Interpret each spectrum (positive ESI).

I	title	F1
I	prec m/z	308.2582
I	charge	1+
	59.0499 Th, 82 = C3H7O+
	67.0548 Th, 77 = C5H7+
	81.0703 Th, 83 = C6H9+
	93.0703 Th, 100 = C7H9+
	95.0859 Th, 69 = C7H11+
	107.0858 Th, 57 = C8H11+
	119.0857 Th, 58 = C9H11+
	121.1013 Th, 81 = C9H13+
	133.1012 Th, 56 = C10H13+
	147.1168 Th, 53 = C11H15+
$$$$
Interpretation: The ion is C19H34NO2+. Estimated probability 1.00. Elutes at 1781 s.

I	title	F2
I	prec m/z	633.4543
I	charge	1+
	59.0499 Th, 1 = C3H7O+
	89.0603 Th, 2 = C4H9O2+
	90.9771 Th, 1
	176.9120 Th, 1
	633.4559 Th, 100 = C32H66NaO10+ precursor
$$$$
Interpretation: Likely formula C32H66O10 ([M+Na]+, ion C32H66NaO10+). Class: Organooxygen compounds. This ion alone may not settle the call. Estimated probability 0.92. Elutes at 1840 s.

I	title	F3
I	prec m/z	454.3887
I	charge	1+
	57.0707 Th, 2
	60.0815 Th, 16 = C3H10N+
	71.0862 Th, 2
	85.0289 Th, 100 = C4H5O2+
	86.0322 Th, 2
	144.1019 Th, 4
	293.2838 Th, 2
	313.2728 Th, 2
	454.3889 Th, 38 = C27H52NO4+ precursor
$$$$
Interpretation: The ion is C27H52NO4+. Class: Fatty Acyls. Estimated probability 1.00. Elutes at 1741 s.

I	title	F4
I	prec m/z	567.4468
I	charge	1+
	57.0707 Th, 21 = C4H9+
	71.0862 Th, 24 = C5H11+
	73.0653 Th, 5 = C4H9O+
	85.1017 Th, 15 = C6H13+
	87.0446 Th, 5 = C4H7O2+
	89.0602 Th, 100 = C4H9O2+
	123.1166 Th, 5 = C9H15+
	133.0859 Th, 30 = C6H13O3+
	353.1828 Th, 10
	368.3514 Th, 24
$$$$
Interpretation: Likely formula C30H62O9 ([M+H]+, ion C30H63O9+). Class: Organooxygen compounds. Estimated probability 0.96. Elutes at 1822 s.
Ranked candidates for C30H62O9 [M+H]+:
- CCCCCCCCCCCCCCOCCOCCOCCOCCOCCOCCOCCOCCO, p=0.51
- other, p=0.49

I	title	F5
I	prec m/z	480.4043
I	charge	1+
	57.0707 Th, 4 = C4H9+
	60.0815 Th, 21 = C3H10N+
	69.0705 Th, 7 = C5H9+
	83.0861 Th, 8 = C6H11+
	85.0289 Th, 100 = C4H5O2+
	89.0602 Th, 7
	97.1016 Th, 8 = C7H13+
	144.1016 Th, 4 = C7H14NO2+
	339.2892 Th, 8
	480.4046 Th, 42 = C29H54NO4+ precursor
$$$$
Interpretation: The ion is C29H54NO4+. Class: Fatty Acyls. Estimated probability 1.00. Elutes at 1815 s.

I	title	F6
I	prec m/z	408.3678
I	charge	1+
	55.9352 Th, 12
	57.0707 Th, 25 = C4H9+
	59.0498 Th, 9 = C3H7O+
	71.0862 Th, 26 = C5H11+
	80.0500 Th, 10
	85.1018 Th, 17 = C6H13+
	89.0602 Th, 100
	101.0600 Th, 47 = C5H9O2+
	133.0859 Th, 44
	195.1224 Th, 23 = C8H19O5+
$$$$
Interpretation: Likely formula C22H46O5 ([M+NH4]+, ion C22H50NO5+). Class: Organooxygen compounds. Estimated probability 0.90. Elutes at 1780 s.
Ranked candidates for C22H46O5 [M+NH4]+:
- 2-[2-[2-(2-tetradecoxyethoxy)ethoxy]ethoxy]ethanol, CCCCCCCCCCCCCCOCCOCCOCCOCCO, p=0.45
- other, p=0.55

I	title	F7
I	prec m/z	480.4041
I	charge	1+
	60.0816 Th, 19 = C3H10N+
	69.0705 Th, 8 = C5H9+
	83.0860 Th, 8 = C6H11+
	85.0289 Th, 100 = C4H5O2+
	95.0859 Th, 4
	97.1016 Th, 8 = C7H13+
	111.1172 Th, 3
	144.1019 Th, 4
	339.2890 Th, 7
	480.4048 Th, 46 = C29H54NO4+ precursor
$$$$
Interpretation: The ion is C29H54NO4+. Class: Fatty Acyls. Estimated probability 1.00. Elutes at 1780 s.

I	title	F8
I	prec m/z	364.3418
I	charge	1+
	57.0706 Th, 29 = C4H9+
	71.0862 Th, 33 = C5H11+
	89.0602 Th, 100
	101.0600 Th, 18 = C5H9O2+
	133.0860 Th, 27
	151.0964 Th, 41 = C6H15O4+
	266.2478 Th, 31 = C17H32NO+ (C3H14O3 lost)
	267.2523 Th, 18
	270.8765 Th, 19
	338.8012 Th, 32
$$$$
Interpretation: The ion is C20H46NO4+. Class: Organooxygen compounds. Estimated probability 0.99. Elutes at 1743 s.

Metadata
Organism: Vulcanidas insolatus
MS platform: Q Exactive
Preparation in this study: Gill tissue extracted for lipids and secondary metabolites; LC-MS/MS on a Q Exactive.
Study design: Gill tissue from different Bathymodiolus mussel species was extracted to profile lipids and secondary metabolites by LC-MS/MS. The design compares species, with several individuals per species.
Run details: material: gill tissue
Data set: Bathymodiolus comp
